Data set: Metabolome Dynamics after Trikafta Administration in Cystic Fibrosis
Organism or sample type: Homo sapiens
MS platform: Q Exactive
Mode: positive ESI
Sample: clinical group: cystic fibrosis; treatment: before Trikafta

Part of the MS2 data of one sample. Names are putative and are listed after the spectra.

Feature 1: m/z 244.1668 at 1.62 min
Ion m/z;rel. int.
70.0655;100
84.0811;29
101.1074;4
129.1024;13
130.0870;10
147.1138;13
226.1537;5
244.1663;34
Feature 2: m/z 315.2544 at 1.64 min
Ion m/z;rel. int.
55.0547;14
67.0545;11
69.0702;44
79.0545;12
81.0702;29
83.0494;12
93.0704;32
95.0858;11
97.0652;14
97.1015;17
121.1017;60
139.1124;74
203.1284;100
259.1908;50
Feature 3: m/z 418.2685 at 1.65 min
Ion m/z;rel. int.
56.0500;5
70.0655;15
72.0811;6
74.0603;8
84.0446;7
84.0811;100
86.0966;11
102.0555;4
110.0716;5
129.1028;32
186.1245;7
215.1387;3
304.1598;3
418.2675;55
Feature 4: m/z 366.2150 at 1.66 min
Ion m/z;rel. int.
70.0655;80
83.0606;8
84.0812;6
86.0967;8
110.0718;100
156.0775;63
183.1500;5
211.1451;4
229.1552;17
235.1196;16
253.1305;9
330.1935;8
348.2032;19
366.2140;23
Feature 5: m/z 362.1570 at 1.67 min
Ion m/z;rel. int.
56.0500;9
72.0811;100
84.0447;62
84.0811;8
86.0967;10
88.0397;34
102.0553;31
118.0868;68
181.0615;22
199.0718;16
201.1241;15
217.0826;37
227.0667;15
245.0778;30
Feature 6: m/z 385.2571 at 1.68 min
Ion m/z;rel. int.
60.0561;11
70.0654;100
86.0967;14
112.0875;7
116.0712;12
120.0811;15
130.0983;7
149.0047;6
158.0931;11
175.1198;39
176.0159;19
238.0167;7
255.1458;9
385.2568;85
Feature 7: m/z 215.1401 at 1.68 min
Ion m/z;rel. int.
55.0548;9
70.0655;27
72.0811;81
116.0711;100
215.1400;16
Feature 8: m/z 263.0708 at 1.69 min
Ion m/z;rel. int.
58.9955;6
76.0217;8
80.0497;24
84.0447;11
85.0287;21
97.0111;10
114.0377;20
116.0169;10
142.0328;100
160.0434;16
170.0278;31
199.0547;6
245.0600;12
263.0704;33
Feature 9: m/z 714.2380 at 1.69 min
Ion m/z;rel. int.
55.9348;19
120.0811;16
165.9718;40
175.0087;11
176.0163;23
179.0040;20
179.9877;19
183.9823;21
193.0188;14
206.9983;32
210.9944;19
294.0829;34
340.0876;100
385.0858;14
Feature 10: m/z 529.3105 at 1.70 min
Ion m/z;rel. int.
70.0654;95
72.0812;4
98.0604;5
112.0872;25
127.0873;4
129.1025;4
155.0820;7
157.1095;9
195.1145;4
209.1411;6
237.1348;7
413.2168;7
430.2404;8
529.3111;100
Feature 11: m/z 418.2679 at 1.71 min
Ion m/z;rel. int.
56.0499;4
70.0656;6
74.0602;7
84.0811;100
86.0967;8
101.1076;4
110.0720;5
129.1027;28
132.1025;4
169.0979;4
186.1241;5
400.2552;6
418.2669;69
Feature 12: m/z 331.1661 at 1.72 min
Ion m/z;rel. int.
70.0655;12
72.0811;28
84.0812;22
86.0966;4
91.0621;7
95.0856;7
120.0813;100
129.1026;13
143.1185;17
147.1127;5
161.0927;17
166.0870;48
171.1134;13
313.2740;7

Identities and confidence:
1 (244.1668): Ion formula C11H22N3O3+; adduct and structure open.
Peak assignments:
244.1663 = precursor
147.1138 = C6H15N2O2+
130.0870 = C6H12NO2+
129.1024 = C6H13N2O+
101.1074 = C5H13N2+
84.0811 = C5H10N+
70.0655 = C4H8N+
2 (315.2544): [M+H]+ of Dibutyl sebacate (C18H34O4); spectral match. C(CCCCCCCC(=O)OCCCC)C(=O)OCCCC.
Peak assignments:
259.1908 = C14H27O4+
203.1284 = C10H19O4+
139.1124 = C9H15O+
121.1017 = C9H13+
97.1015 = C7H13+
97.0652 = C6H9O+
95.0858 = C7H11+
93.0704 = C7H9+
83.0494 = C5H7O+
81.0702 = C6H9+
79.0545 = C6H7+
69.0702 = C5H9+
67.0545 = C5H7+
55.0547 = C4H7+
3 (418.2685): Likely formula C18H35N5O6 ([M+H]+, ion C18H36N5O6+).
Peak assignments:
418.2675 = precursor
186.1245 = C8H16N3O2+
129.1028 = C6H13N2O+
110.0716 = C5H8N3+
86.0966 = C5H12N+
84.0811 = C5H10N+
84.0446 = C4H6NO+
74.0603 = C3H8NO+
72.0811 = C4H10N+
70.0655 = C4H8N+
56.0500 = C3H6N+
Chance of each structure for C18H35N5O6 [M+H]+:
CC(C)CC(NC(=O)C(NC(=O)CNC(=O)C(N)CCCCN)C(C)O)C(=O)O (in silico) 0.07
CCC(C)C(NC(=O)C(NC(=O)CNC(=O)C(N)CCCCN)C(C)O)C(=O)O (in silico) 0.03
none of these 0.90
4 (366.2150): Likely formula C17H27N5O4 ([M+H]+, ion C17H28N5O4+). (p = 0.99).
Peak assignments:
366.2140 = precursor
348.2032 = C17H26N5O3+
330.1935 = C17H24N5O2+
253.1305 = C11H17N4O3+
235.1196 = C11H15N4O2+
229.1552 = C11H21N2O3+
183.1500 = C10H19N2O+
156.0775 = C6H10N3O2+
110.0718 = C5H8N3+
86.0967 = C5H12N+
84.0812 = C5H10N+
83.0606 = C4H7N2+
70.0655 = C4H8N+
Chance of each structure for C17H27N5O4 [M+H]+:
CC(C)CC(N)C(=O)N1CCCC1C(=O)NC(Cc1cnc[nH]1)C(=O)O 0.49
CCC(C)C(N)C(=O)N1CCCC1C(=O)NC(Cc1cnc[nH]1)C(=O)O 0.06
none of these 0.45
5 (362.1570): Likely formula C14H23N3O8 ([M+H]+, ion C14H24N3O8+). (p = 1.00).
Peak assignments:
245.0778 = C9H13N2O6+
227.0667 = C9H11N2O5+
217.0826 = C8H13N2O5+
201.1241 = C9H17N2O3+
199.0718 = C8H11N2O4+
181.0615 = C8H9N2O3+
118.0868 = C5H12NO2+
102.0553 = C4H8NO2+
88.0397 = C3H6NO2+
86.0967 = C5H12N+
84.0811 = C5H10N+
84.0447 = C4H6NO+
72.0811 = C4H10N+
56.0500 = C3H6N+
Chance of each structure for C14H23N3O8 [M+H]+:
Glu-Asp-Val, CC(C)C(NC(=O)C(CC(=O)O)NC(=O)C(N)CCC(=O)O)C(=O)O 0.48
none of these 0.52
6 (385.2571): [M+H]+ of C17H32N6O4; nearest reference CCC(C)C(N)C(=O)N1CCCC1C(=O)NC(CCCN=C(N)N)C(=O)O, or a close isomer.
Peak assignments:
385.2568 = precursor
255.1458 = C11H19N4O3+
175.1198 = C6H15N4O2+
158.0931 = C6H12N3O2+
130.0983 = C5H12N3O+
116.0712 = C5H10NO2+
112.0875 = C5H10N3+
86.0967 = C5H12N+
70.0654 = C4H8N+
7 (215.1401): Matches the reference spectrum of Valylproline. Formula C10H18N2O3, ion [M+H]+, structure CC(C)C(N)C(=O)N1CCCC1C(=O)O.
Peak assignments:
215.1400 = precursor
116.0711 = C5H10NO2+
72.0811 = C4H10N+ valine immonium
70.0655 = C4H8N+ pyrrolinium (proline/pyrrolidine immonium)
55.0548 = C4H7+
8 (263.0708): Ion formula C9H15N2O5S+; adduct and structure open.
Peak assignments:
263.0704 = precursor
245.0600 = C9H13N2O4S+
199.0547 = C8H11N2O2S+
170.0278 = C7H8NO2S+
160.0434 = C6H10NO2S+
142.0328 = C6H8NOS+
116.0169 = C4H6NOS+
114.0377 = C5H8NS+
97.0111 = C5H5S+
85.0287 = C4H5O2+
84.0447 = C4H6NO+
80.0497 = C5H6N+
76.0217 = C2H6NS+
58.9955 = C2H3S+
Chance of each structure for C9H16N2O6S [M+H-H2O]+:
O=C(O)CCC(O)NC(CS)C(=O)NCC(=O)O (in silico) 0.16
none of these 0.84
9 (714.2380): Unknown.
10 (529.3105): Likely formula C22H40N8O7 ([M+H]+, ion C22H41N8O7+).
Peak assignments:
529.3111 = precursor
430.2404 = C17H32N7O6+
413.2168 = C17H29N6O6+
209.1411 = C10H17N4O+
195.1145 = C10H15N2O2+
157.1095 = C6H13N4O+
155.0820 = C7H11N2O2+
129.1025 = C6H13N2O+
127.0873 = C6H11N2O+
112.0872 = C5H10N3+
98.0604 = C5H8NO+
72.0812 = C4H10N+
70.0654 = C4H8N+
Chance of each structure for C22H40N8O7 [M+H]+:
CC(C)C(NC(=O)C(NC(=O)CNC(=O)C1CCCN1C(=O)C(N)CCCNC(=N)N)C(C)O)C(=O)O (in silico) 0.11
none of these 0.89
11 (418.2679): Likely formula C18H35N5O6 ([M+H]+, ion C18H36N5O6+).
Peak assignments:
418.2669 = precursor
400.2552 = C18H34N5O5+
186.1241 = C8H16N3O2+
129.1027 = C6H13N2O+
110.0720 = C5H8N3+
86.0967 = C5H12N+
84.0811 = C5H10N+
74.0602 = C3H8NO+
70.0656 = C4H8N+
56.0499 = C3H6N+
Chance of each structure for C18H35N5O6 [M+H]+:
CC(C)CC(NC(=O)C(NC(=O)CNC(=O)C(N)CCCCN)C(C)O)C(=O)O (in silico) 0.07
CCC(C)C(NC(=O)C(NC(=O)CNC(=O)C(N)CCCCN)C(C)O)C(=O)O (in silico) 0.03
none of these 0.90
12 (331.1661): Ion formula C18H23N2O4+; adduct and structure open. (p = 0.99).
Peak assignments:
171.1134 = C8H15N2O2+
166.0870 = C9H12NO2+
161.0927 = C6H13N2O3+
147.1127 = C6H15N2O2+
143.1185 = C7H15N2O+
129.1026 = C6H13N2O+
120.0813 = C8H10N+
95.0856 = C7H11+
86.0966 = C5H12N+
84.0812 = C5H10N+
72.0811 = C4H10N+
70.0655 = C4H8N+
Chance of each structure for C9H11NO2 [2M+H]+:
Phenylalanine, NC(Cc1ccccc1)C(=O)O 0.23
none of these 0.77
